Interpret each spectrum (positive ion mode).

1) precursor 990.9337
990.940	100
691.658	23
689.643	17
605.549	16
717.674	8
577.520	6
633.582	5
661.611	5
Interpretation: Best ion formula, uncertain: C63H124NO6+. It comes off at 707 s.
Peak assignments: m/z 990.940 C63H124NO6+ precursor; m/z 717.674 C47H89O4+; m/z 691.658 C45H87O4+; m/z 689.643 C45H85O4+; m/z 661.611 C43H81O4+; m/z 633.582 C41H77O4+; m/z 605.549 C39H73O4+; m/z 577.520 C37H69O4+

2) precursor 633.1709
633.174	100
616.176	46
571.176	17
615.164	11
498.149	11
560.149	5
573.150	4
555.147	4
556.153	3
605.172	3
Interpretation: Formula only (level 4): ion C26H31F2N2O14+; adduct uncertain. It comes off at 763 s.
Peak assignments: m/z 633.174 C26H31F2N2O14+ precursor; m/z 616.176 C26H30F2N2O13+•; m/z 615.164 C26H29F2N2O13+ (loss of H2O); m/z 560.149 C23H26F2N2O12+•; m/z 555.147 C23H27N2O14+ (loss of C3H4F2)

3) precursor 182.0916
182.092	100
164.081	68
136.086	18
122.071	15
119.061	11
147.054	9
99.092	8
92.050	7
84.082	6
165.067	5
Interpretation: Ion C8H12N3O2+, likely [M+H]+ of C8H11N3O2; structure open. It comes off at 1073 s.
Peak assignments: m/z 182.092 C8H12N3O2+ precursor; m/z 165.067 C8H9N2O2+ (loss of NH3); m/z 164.081 C8H10N3O+ (loss of H2O); m/z 147.054 C8H7N2O+ (loss of H2O + NH3); m/z 136.086 C7H10N3+ (loss of CH2O2); m/z 122.071 C6H8N3+ (loss of C2H4O2); m/z 119.061 C7H7N2+ (loss of CH5NO2); m/z 99.092 C5H11N2+ (loss of C3HNO2); m/z 92.050 C6H6N+ (loss of C2H6N2O2); m/z 84.082 C5H10N+ (loss of C3H2N2O2)

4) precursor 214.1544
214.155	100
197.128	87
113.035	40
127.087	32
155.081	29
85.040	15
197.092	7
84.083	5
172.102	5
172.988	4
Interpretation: Best ion formula, uncertain: C10H20N3O2+. It comes off at 1084 s.
Peak assignments: m/z 214.155 C10H20N3O2+ precursor; m/z 197.128 C10H17N2O2+ (loss of NH3); m/z 155.081 C7H11N2O2+ (loss of C3H9N); m/z 127.087 C6H11N2O+ (loss of C4H9NO); m/z 113.035 C4H5N2O2+; m/z 85.040 C3H5N2O+

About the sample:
Sample origin: Homo sapiens
Study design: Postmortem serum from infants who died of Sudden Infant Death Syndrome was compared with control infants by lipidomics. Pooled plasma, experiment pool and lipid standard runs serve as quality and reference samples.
Material: postmortem serum
Method: positive mode
Clinical group: Sudden Infant Death Syndrome
Project: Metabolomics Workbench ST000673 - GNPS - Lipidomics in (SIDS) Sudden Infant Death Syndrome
